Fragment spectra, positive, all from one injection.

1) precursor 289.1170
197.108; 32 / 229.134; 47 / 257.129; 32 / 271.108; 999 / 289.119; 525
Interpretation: Likely formula C15H16N2O4 ([M+H]+, ion C15H17N2O4+). Estimated probability 0.92. Observed at 170 s.
Peak assignments: 271.108 C15H15N2O3+ | 289.119 C15H17N2O4+ (precursor)

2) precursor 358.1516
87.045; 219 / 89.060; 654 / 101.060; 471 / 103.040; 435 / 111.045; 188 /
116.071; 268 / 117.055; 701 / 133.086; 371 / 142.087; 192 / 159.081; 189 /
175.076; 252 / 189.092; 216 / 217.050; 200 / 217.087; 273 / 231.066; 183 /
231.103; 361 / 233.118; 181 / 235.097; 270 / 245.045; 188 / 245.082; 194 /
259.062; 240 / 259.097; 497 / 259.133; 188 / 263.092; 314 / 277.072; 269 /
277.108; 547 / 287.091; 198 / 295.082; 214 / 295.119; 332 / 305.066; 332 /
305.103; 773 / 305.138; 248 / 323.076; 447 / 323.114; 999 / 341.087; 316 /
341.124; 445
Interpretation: Composition C16H24NO8+; not identified further. Estimated probability 1.00. Observed at 173 s.
Peak assignments: 87.045 C4H7O2+ | 89.060 C4H9O2+ | 101.060 C5H9O2+ | 103.040 C4H7O3+ | 111.045 C6H7O2+ | 117.055 C5H9O3+ | 133.086 C6H13O3+ | 159.081 C11H11O+ | 175.076 C11H11O2+ | 189.092 C12H13O2+ | 217.087 C13H13O3+ | 231.066 C13H11O4+ | 231.103 C14H15O3+ | 233.118 C14H17O3+ | 235.097 C13H15O4+ | 245.045 C13H9O5+ | 245.082 C14H13O4+ | 259.062 C14H11O5+ | 259.097 C15H15O4+ | 263.092 C14H15O5+ | 277.072 C14H13O6+ | 277.108 C15H17O5+ | 287.091 C16H15O5+ | 295.082 C14H15O7+ | 295.119 C15H19O6+ | 305.103 C16H17O6+ | 323.114 C16H19O7+ | 341.124 C16H21O8+

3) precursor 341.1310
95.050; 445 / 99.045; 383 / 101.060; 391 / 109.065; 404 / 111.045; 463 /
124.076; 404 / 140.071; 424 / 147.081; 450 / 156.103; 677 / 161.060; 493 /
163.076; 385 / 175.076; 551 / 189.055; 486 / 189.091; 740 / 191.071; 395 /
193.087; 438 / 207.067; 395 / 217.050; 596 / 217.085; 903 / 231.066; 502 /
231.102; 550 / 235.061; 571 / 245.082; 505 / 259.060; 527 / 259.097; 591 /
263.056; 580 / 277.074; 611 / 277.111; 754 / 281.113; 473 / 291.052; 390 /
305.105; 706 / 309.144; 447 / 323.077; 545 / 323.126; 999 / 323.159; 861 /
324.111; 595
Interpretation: No confident match or formula. Observed at 169 s.

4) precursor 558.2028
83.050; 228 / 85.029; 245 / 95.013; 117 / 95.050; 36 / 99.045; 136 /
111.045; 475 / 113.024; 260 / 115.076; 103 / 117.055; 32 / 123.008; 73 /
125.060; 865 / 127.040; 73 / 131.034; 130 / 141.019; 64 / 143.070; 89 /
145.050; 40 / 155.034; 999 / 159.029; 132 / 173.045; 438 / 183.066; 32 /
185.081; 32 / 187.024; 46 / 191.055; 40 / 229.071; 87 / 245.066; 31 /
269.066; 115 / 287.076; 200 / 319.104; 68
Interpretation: Likely formula C21H32O16 ([M+NH4]+, ion C21H36NO16+). Estimated probability 0.99. Observed at 179 s.
Peak assignments: 83.050 C5H7O+ | 85.029 C4H5O2+ | 95.013 C5H3O2+ | 99.045 C5H7O2+ | 111.045 C6H7O2+ | 113.024 C5H5O3+ | 115.076 C6H11O2+ | 125.060 C7H9O2+ | 127.040 C6H7O3+ | 131.034 C5H7O4+ | 141.019 C6H5O4+ | 143.070 C7H11O3+ | 145.050 C6H9O4+ | 155.034 C7H7O4+ | 159.029 C6H7O5+ | 173.045 C7H9O5+ | 187.024 C7H7O6+ | 229.071 C10H13O6+ | 269.066 C12H13O7+ | 287.076 C12H15O8+ | 319.104 C13H19O9+

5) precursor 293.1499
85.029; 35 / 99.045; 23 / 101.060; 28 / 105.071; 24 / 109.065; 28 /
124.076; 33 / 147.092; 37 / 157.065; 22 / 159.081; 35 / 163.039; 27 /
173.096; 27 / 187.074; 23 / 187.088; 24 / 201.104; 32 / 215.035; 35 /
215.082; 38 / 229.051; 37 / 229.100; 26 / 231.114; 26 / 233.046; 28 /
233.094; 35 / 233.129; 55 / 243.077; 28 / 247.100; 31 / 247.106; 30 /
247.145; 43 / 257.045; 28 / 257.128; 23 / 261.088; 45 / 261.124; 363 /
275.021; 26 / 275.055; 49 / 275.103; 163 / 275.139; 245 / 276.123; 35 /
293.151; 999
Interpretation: Composition C15H21N2O4+; not identified further. Estimated probability 0.91. Observed at 169 s.
Peak assignments: 85.029 C4H5O2+ | 99.045 C5H7O2+ | 101.060 C5H9O2+ | 105.071 C8H9+ | 109.065 C7H9O+ | 124.076 C7H10NO+ | 147.092 C9H11N2+ | 157.065 C11H9O+ | 159.081 C11H11O+ | 163.039 C9H7O3+ | 173.096 C12H13O+ | 187.088 C11H11N2O+ | 201.104 C12H13N2O+ | 215.082 C12H11N2O2+ | 229.100 C13H13N2O2+ | 231.114 C13H15N2O2+ | 233.094 C12H13N2O3+ | 233.129 C13H17N2O2+ | 247.145 C14H19N2O2+ | 257.128 C15H17N2O2+ | 261.124 C14H17N2O3+ | 275.139 C15H19N2O3+ | 276.123 C15H18NO4+ | 293.151 C15H21N2O4+ (precursor)

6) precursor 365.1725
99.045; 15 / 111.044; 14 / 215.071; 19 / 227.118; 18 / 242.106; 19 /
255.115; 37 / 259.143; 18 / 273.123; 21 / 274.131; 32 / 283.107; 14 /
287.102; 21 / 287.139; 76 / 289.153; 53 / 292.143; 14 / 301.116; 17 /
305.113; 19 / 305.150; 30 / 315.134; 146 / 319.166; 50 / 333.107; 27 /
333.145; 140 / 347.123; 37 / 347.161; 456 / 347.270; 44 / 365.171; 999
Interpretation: Composition C18H25N2O6+; not identified further. Estimated probability 0.98. Observed at 172 s.
Peak assignments: 215.071 C13H11O3+ | 255.115 C15H15N2O2+ | 274.131 C12H20NO6+ | 287.139 C16H19N2O3+ | 305.113 C15H17N2O5+ | 305.150 C16H21N2O4+ | 315.134 C17H19N2O4+ | 319.166 C17H23N2O4+ | 333.145 C17H21N2O5+ | 347.161 C18H23N2O5+ | 365.171 C18H25N2O6+ (precursor)

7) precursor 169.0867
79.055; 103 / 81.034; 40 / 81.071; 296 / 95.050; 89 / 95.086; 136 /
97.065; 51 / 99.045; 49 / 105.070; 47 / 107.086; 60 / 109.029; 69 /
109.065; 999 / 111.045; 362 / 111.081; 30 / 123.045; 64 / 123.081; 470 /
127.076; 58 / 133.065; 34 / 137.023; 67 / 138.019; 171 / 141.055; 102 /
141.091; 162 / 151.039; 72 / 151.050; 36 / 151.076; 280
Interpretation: Composition C9H13O3+; not identified further. Estimated probability 1.00. Observed at 175 s.
Peak assignments: 79.055 C6H7+ | 81.034 C5H5O+ | 81.071 C6H9+ | 95.050 C6H7O+ | 95.086 C7H11+ | 97.065 C6H9O+ | 99.045 C5H7O2+ | 105.070 C8H9+ | 107.086 C8H11+ | 109.029 C6H5O2+ | 109.065 C7H9O+ | 111.045 C6H7O2+ | 123.045 C7H7O2+ | 123.081 C8H11O+ | 127.076 C7H11O2+ | 141.055 C7H9O3+ | 141.091 C8H13O2+ | 151.076 C9H11O2+

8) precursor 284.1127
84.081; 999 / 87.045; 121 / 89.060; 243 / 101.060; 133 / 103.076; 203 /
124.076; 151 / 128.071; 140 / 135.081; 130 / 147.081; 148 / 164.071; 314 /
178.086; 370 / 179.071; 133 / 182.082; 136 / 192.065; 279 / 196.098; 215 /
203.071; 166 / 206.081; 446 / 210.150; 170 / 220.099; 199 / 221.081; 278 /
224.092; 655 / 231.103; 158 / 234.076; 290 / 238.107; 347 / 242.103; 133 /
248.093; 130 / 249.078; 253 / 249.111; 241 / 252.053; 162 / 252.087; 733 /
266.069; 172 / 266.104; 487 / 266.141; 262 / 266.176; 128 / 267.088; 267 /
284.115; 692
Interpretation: Likely formula C13H17NO6 ([M+H]+, ion C13H18NO6+). Estimated probability 0.83. Observed at 177 s.
Peak assignments: 84.081 C5H10N+ | 87.045 C4H7O2+ | 89.060 C4H9O2+ | 101.060 C5H9O2+ | 103.076 C5H11O2+ | 124.076 C7H10NO+ | 128.071 C6H10NO2+ | 135.081 C9H11O+ | 147.081 C10H11O+ | 164.071 C9H10NO2+ | 179.071 C10H11O3+ | 182.082 C9H12NO3+ | 192.065 C10H10NO3+ | 196.098 C10H14NO3+ | 203.071 C12H11O3+ | 206.081 C11H12NO3+ | 220.099 C12H14NO3+ | 221.081 C12H13O4+ | 224.092 C11H14NO4+ | 234.076 C12H12NO4+ | 238.107 C12H16NO4+ | 242.103 C11H16NO5+ | 248.093 C13H14NO4+ | 249.078 C13H13O5+ | 252.087 C12H14NO5+ | 266.104 C13H16NO5+ | 267.088 C13H15O6+ | 284.115 C13H18NO6+ (precursor)

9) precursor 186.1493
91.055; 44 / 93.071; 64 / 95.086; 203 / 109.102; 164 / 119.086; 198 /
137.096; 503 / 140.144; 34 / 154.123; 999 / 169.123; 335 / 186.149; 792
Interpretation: Composition C10H20NO2+; not identified further. Class: Carboxylic acids and derivatives. Estimated probability 1.00. Observed at 167 s.
Peak assignments: 91.055 C7H7+ | 93.071 C7H9+ | 95.086 C7H11+ | 109.102 C8H13+ | 119.086 C9H11+ | 137.096 C9H13O+ | 154.123 C9H16NO+ | 169.123 C10H17O2+ | 186.149 C10H20NO2+ (precursor)

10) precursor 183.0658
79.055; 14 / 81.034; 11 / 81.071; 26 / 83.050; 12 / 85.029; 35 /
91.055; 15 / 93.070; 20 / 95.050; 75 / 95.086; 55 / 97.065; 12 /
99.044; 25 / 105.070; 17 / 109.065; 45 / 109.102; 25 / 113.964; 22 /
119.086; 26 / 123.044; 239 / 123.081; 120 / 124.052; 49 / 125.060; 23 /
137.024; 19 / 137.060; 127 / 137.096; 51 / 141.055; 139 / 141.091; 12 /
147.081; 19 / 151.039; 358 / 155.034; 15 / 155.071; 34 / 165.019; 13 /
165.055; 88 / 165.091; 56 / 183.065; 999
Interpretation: Likely formula C9H10O4 ([M+H]+, ion C9H11O4+). Estimated probability 0.78. Observed at 174 s.
Peak assignments: 81.071 C6H9+ | 85.029 C4H5O2+ | 91.055 C7H7+ | 93.070 C7H9+ | 95.050 C6H7O+ | 95.086 C7H11+ | 99.044 C5H7O2+ | 105.070 C8H9+ | 109.065 C7H9O+ | 123.044 C7H7O2+ | 124.052 C7H8O2+• | 125.060 C7H9O2+ | 137.024 C7H5O3+ | 137.060 C8H9O2+ | 141.055 C7H9O3+ | 151.039 C8H7O3+ | 155.034 C7H7O4+ | 155.071 C8H11O3+ | 165.055 C9H9O3+ | 183.065 C9H11O4+ (precursor)

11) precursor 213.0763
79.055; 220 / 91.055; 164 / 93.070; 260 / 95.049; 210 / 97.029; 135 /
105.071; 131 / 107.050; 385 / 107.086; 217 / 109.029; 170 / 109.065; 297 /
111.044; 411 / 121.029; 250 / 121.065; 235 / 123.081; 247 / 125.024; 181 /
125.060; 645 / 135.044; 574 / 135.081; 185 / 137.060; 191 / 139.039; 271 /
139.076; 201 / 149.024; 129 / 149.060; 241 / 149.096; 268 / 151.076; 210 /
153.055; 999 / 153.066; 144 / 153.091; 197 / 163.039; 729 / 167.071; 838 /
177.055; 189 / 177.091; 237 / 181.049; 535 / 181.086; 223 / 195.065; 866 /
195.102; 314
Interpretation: Likely formula C10H12O5 ([M+H]+, ion C10H13O5+). Estimated probability 0.77. Observed at 166 s.
Peak assignments: 79.055 C6H7+ | 91.055 C7H7+ | 93.070 C7H9+ | 95.049 C6H7O+ | 97.029 C5H5O2+ | 105.071 C8H9+ | 107.050 C7H7O+ | 107.086 C8H11+ | 109.029 C6H5O2+ | 109.065 C7H9O+ | 111.044 C6H7O2+ | 121.029 C7H5O2+ | 121.065 C8H9O+ | 123.081 C8H11O+ | 125.024 C6H5O3+ | 125.060 C7H9O2+ | 135.044 C8H7O2+ | 135.081 C9H11O+ | 137.060 C8H9O2+ | 139.039 C7H7O3+ | 139.076 C8H11O2+ | 149.024 C8H5O3+ | 149.060 C9H9O2+ | 151.076 C9H11O2+ | 153.055 C8H9O3+ | 163.039 C9H7O3+ | 167.071 C9H11O3+ | 177.055 C10H9O3+ | 181.049 C9H9O4+ | 195.065 C10H11O4+

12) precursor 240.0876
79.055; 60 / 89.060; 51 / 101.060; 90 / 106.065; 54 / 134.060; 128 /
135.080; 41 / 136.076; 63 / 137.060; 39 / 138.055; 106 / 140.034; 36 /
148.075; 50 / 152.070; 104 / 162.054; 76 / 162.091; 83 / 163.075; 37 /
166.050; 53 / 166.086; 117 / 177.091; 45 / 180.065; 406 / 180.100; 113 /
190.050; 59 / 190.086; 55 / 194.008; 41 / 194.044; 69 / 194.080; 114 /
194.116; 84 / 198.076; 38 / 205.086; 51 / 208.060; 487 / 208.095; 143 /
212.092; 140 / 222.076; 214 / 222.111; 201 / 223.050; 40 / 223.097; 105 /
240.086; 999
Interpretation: Composition C11H14NO5+; not identified further. Estimated probability 0.92. Observed at 178 s.
Peak assignments: 79.055 C6H7+ | 89.060 C4H9O2+ | 101.060 C5H9O2+ | 106.065 C7H8N+ | 134.060 C8H8NO+ | 135.080 C9H11O+ | 136.076 C8H10NO+ | 137.060 C8H9O2+ | 138.055 C7H8NO2+ | 140.034 C6H6NO3+ | 148.075 C9H10NO+ | 162.091 C10H12NO+ | 163.075 C10H11O2+ | 166.050 C8H8NO3+ | 166.086 C9H12NO2+ | 180.065 C9H10NO3+ | 190.050 C10H8NO3+ | 198.076 C9H12NO4+ | 208.060 C10H10NO4+ | 212.092 C10H14NO4+ | 222.076 C11H12NO4+ | 240.086 C11H14NO5+ (precursor)

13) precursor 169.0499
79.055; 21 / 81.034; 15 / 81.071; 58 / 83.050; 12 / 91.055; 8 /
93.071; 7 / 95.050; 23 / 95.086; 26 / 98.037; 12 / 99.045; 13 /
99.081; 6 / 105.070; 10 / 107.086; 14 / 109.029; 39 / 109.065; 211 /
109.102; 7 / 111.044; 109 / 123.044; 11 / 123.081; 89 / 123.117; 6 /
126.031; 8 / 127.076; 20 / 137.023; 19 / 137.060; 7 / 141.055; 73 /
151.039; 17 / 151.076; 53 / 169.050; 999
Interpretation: Composition C8H9O4+; not identified further. Estimated probability 1.00. Observed at 173 s.
Peak assignments: 79.055 C6H7+ | 81.034 C5H5O+ | 81.071 C6H9+ | 83.050 C5H7O+ | 95.050 C6H7O+ | 99.045 C5H7O2+ | 109.029 C6H5O2+ | 111.044 C6H7O2+ | 123.044 C7H7O2+ | 137.023 C7H5O3+ | 141.055 C7H9O3+ | 151.039 C8H7O3+ | 169.050 C8H9O4+ (precursor)

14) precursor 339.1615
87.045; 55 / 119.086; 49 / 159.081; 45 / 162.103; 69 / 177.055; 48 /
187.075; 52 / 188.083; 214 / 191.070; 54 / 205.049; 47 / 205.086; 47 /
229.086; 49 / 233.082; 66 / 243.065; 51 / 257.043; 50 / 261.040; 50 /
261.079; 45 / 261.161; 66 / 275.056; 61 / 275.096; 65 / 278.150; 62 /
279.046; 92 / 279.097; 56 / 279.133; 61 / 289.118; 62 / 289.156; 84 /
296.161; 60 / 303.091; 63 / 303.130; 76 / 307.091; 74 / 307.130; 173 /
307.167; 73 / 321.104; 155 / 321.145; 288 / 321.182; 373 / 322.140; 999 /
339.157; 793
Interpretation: Unknown. Observed at 164 s.

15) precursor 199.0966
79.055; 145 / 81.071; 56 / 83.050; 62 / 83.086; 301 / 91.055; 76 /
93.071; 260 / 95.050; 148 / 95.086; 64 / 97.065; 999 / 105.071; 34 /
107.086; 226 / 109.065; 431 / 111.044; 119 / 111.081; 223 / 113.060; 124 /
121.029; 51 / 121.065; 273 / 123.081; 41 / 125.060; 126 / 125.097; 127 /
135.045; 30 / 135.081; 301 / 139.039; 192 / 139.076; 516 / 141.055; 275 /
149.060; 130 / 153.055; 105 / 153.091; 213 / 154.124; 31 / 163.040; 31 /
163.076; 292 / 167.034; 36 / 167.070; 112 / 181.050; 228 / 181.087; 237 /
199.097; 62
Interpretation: Likely formula C10H14O4 ([M+H]+, ion C10H15O4+). Estimated probability 0.83. Observed at 178 s.
Peak assignments: 79.055 C6H7+ | 81.071 C6H9+ | 83.050 C5H7O+ | 83.086 C6H11+ | 91.055 C7H7+ | 93.071 C7H9+ | 95.050 C6H7O+ | 95.086 C7H11+ | 97.065 C6H9O+ | 107.086 C8H11+ | 109.065 C7H9O+ | 111.044 C6H7O2+ | 111.081 C7H11O+ | 113.060 C6H9O2+ | 121.029 C7H5O2+ | 121.065 C8H9O+ | 123.081 C8H11O+ | 125.060 C7H9O2+ | 125.097 C8H13O+ | 135.081 C9H11O+ | 139.039 C7H7O3+ | 139.076 C8H11O2+ | 141.055 C7H9O3+ | 149.060 C9H9O2+ | 153.055 C8H9O3+ | 153.091 C9H13O2+ | 163.076 C10H11O2+ | 167.070 C9H11O3+ | 181.087 C10H13O3+ | 199.097 C10H15O4+ (precursor)

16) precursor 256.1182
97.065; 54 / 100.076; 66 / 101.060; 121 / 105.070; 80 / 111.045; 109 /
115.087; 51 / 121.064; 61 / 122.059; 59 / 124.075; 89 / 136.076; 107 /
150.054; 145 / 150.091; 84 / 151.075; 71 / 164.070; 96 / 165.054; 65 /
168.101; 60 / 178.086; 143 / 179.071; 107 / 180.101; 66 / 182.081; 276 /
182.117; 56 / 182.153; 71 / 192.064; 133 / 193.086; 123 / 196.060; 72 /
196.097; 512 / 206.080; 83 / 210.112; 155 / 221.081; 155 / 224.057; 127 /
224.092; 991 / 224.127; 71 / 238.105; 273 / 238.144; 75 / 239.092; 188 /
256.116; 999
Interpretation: Unassigned. Observed at 178 s.

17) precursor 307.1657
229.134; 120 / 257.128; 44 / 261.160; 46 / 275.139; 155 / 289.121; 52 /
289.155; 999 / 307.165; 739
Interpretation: Likely formula C16H22N2O4 ([M+H]+, ion C16H23N2O4+). Estimated probability 0.92. Observed at 177 s.
Peak assignments: 229.134 C14H17N2O+ | 257.128 C15H17N2O2+ | 261.160 C15H21N2O2+ | 275.139 C15H19N2O3+ | 289.155 C16H21N2O3+ | 307.165 C16H23N2O4+ (precursor)

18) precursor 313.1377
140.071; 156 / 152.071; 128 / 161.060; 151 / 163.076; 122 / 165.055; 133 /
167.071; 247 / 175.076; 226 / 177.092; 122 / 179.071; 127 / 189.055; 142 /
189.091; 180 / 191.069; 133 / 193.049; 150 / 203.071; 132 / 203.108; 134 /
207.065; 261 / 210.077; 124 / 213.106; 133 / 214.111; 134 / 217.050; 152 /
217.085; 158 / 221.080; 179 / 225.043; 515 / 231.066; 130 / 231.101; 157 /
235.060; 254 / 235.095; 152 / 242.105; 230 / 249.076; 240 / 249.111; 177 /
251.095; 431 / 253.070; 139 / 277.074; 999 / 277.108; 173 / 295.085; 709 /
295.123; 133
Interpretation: No confident match or formula. Observed at 173 s.

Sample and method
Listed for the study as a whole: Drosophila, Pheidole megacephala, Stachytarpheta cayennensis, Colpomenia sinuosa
MS platform: Q Exactive
Material: seawater dissolved organic matter
Latitude and longitude as deposited: 21.64 N, 158.06 W
Extract: methanol (100%)
Method: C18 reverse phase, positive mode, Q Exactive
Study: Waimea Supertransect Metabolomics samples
